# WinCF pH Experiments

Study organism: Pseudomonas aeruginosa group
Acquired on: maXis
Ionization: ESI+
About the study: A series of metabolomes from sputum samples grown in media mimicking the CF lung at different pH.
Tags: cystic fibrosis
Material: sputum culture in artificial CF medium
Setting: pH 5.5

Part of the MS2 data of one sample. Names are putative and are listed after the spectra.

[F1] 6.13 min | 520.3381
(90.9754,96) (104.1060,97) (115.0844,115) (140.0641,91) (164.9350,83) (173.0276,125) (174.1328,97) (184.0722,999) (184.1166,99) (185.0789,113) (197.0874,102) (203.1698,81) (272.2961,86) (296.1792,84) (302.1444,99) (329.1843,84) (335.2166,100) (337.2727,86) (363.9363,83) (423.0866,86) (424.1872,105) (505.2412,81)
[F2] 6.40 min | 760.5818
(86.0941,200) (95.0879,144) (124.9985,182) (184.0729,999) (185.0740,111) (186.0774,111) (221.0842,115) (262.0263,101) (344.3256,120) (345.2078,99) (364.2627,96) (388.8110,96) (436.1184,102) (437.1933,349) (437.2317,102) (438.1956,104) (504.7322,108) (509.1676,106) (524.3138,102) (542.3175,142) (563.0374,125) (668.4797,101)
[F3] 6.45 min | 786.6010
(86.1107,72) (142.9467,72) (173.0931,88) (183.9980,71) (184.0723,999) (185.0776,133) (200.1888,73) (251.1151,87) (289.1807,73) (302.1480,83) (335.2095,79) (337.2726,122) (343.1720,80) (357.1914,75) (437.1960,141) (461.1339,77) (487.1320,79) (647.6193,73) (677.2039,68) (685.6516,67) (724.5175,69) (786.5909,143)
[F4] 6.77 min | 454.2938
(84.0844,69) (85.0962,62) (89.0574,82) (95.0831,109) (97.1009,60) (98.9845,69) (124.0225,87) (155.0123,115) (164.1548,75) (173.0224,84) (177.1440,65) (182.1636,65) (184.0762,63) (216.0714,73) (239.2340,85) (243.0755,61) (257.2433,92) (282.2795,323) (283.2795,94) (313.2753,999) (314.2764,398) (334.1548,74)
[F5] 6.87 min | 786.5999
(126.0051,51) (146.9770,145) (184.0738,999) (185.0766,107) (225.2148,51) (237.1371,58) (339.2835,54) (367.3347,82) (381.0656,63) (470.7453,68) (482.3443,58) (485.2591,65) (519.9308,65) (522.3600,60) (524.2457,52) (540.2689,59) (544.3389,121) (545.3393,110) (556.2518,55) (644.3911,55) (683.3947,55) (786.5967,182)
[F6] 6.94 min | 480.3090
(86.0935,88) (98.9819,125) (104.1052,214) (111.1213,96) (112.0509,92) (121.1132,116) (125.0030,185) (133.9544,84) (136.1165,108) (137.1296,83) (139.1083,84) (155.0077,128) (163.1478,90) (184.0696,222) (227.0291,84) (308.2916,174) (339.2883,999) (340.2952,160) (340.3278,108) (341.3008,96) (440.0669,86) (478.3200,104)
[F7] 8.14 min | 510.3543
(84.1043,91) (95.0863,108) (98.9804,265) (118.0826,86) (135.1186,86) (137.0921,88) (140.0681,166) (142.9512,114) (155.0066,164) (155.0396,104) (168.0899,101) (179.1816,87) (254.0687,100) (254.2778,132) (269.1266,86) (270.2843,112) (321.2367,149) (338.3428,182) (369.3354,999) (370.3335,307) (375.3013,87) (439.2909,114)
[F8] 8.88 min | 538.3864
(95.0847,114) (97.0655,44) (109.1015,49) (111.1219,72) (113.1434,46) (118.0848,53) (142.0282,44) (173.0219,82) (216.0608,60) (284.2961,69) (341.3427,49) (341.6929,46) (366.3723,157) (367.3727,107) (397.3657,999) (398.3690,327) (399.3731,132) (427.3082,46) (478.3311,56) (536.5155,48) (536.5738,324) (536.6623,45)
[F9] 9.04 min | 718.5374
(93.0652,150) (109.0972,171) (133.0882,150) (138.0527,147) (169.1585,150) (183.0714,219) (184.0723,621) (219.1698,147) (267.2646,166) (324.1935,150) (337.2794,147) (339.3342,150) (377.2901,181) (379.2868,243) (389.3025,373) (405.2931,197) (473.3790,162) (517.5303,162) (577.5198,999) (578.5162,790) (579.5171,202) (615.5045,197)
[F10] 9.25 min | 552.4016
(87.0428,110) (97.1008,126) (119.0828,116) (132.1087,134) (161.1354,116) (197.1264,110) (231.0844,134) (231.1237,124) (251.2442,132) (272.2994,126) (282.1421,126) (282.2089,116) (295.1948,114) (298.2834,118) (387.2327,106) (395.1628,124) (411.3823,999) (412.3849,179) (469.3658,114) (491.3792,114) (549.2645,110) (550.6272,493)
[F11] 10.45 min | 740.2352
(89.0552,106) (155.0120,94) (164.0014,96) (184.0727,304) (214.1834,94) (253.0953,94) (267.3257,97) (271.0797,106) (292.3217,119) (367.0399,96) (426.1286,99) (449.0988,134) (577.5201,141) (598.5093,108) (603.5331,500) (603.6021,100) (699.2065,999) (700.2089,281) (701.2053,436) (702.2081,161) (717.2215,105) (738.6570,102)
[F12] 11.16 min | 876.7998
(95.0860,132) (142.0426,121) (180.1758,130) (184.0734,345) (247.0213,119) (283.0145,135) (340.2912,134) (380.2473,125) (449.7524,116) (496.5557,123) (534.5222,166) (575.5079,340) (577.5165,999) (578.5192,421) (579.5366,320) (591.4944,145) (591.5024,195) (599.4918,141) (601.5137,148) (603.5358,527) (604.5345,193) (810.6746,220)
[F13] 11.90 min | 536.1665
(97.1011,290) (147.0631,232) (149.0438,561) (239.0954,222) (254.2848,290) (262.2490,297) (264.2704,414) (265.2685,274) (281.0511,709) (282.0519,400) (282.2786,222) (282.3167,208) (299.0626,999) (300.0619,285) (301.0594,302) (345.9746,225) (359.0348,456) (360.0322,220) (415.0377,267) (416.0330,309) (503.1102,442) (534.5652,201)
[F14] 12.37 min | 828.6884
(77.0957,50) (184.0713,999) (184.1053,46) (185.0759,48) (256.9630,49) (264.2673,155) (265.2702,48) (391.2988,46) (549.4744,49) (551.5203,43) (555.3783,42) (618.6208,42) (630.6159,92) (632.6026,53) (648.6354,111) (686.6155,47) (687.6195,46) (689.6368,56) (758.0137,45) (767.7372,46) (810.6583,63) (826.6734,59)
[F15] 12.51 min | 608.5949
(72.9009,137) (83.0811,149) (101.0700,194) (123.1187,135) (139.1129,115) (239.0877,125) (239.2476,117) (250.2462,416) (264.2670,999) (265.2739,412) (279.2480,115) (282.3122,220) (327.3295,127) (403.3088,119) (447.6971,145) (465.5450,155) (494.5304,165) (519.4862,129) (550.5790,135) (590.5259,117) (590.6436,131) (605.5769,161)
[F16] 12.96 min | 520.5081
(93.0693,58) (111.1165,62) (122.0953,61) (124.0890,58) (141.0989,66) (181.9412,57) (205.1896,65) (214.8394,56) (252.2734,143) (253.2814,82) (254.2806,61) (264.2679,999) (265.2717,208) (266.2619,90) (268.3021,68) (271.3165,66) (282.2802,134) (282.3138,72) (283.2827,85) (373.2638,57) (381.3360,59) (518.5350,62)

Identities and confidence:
F1 (520.3381): Level 3: LPC 18:2 | C26H50NO7P | [M+H]+. The chain is known only by its carbons and double bonds.
Fragment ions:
337.2727 = C21H37O3+
272.2961 = C17H38NO+
184.0722 = C5H15NO4P+
104.1060 = C5H14NO+
F2 (760.5818): phosphatidylcholine; PC 34:1; C42H82NO8P; [M+H]+.
Fragment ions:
437.2317 = C20H38O8P+
221.0842 = C15H11NO+•
184.0729 = C5H15NO4P+
F3 (786.6010): Fragments are those of a phosphatidylcholine. Mass fits PC 36:2, C44H84NO8P, as [M+H]+. Sum composition; the individual chains are not resolved.
Fragment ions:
786.5909 = C44H85NO8P+ (precursor)
337.2726 = C21H37O3+
289.1807 = C18H25O3+
184.0723 = C5H15NO4P+
F4 (454.2938): Ion formula C21H45NO7P+; adduct and structure open. Estimated probability 1.00.
Fragment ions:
313.2753 = C19H37O3+
282.2795 = C18H36NO+
184.0762 = C12H10NO+
98.9845 = H4O4P+
97.1009 = C7H13+
F5 (786.5999): Ion formula C44H85NO8P+; adduct and structure open. Estimated probability 1.00.
Fragment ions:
786.5967 = C44H85NO8P+ (precursor)
544.3389 = C28H51NO7P+
367.3347 = C27H43+
184.0738 = C5H15NO4P+
F6 (480.3090): Ion formula C23H47NO7P+; adduct and structure open. Likely class: Glycerophospholipids.
Fragment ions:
339.2883 = C21H39O3+
163.1478 = C12H19+
F7 (510.3543): Level 3: LPE 20:0 | C25H52NO7P | [M+H]+.
Fragment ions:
375.3013 = C21H44O3P+
370.3335 = C22H44NO3+
369.3354 = C23H45O3+
338.3428 = C22H44NO+
95.0863 = C7H11+
F8 (538.3864): [M+H]+ of LPE 22:0, C27H56NO7P (rule-based lipid annotation). Branching and the place of the chain on the backbone are not determined.
Fragment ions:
478.3311 = C24H49NO6P+ loss of C3H8O
397.3657 = C25H49O3+
366.3723 = C24H48NO+
341.3427 = C22H45O2+
284.2961 = C18H38NO+
173.0219 = C3H10O6P+
109.1015 = C8H13+
97.0655 = C6H9O+
95.0847 = C7H11+
F9 (718.5374): Ion formula C39H77NO8P+; adduct and structure open. Estimated probability 0.98.
Fragment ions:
578.5162 = C36H68NO4+
577.5198 = C37H69O4+
517.5303 = C36H69O+
389.3025 = C25H41O3+
379.2868 = C26H37NO+•
184.0723 = C5H15NO4P+
169.1585 = C11H21O+
F10 (552.4016): Level 3: LPE 23:0 | C28H58NO7P | [M+H]+. Branching and the place of the chain on the backbone are not determined.
Fragment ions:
469.3658 = C24H54O6P+ loss of C4H5NO
411.3823 = C26H51O3+
97.1008 = C7H13+
F11 (740.2352): Unassigned.
F12 (876.7998): The ion is best explained as C55H106NO6+.
Fragment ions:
603.5358 = C39H71O4+
591.4944 = C37H67O5+
579.5366 = C37H71O4+
577.5165 = C37H69O4+
534.5222 = C35H68NO2+
184.0734 = C9H12O4+•
95.0860 = C7H11+
F13 (536.1665): No confident match or formula.
F14 (828.6884): [M+H]+ of PC O-40:2, C48H94NO7P (rule-based lipid annotation). Only the total of carbons and double bonds is known.
Fragment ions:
630.6159 = C42H80NO2+
264.2673 = C18H34N+
F15 (608.5949): Level 3: Cer 18:1;O2/21:0 | C39H77NO3 | [M+H]+. Double-bond positions are not determined.
Fragment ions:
494.5304 = C33H68NO+
264.2670 = C18H34N+
F16 (520.5081): ceramide; Cer 18:1;O2/16:0; C34H67NO3; [M+H-H2O]+.
Fragment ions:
282.3138 = C19H40N+
282.2802 = C18H36NO+
264.2679 = C18H34N+
122.0953 = C8H12N+
111.1165 = C8H15+
93.0693 = C7H9+
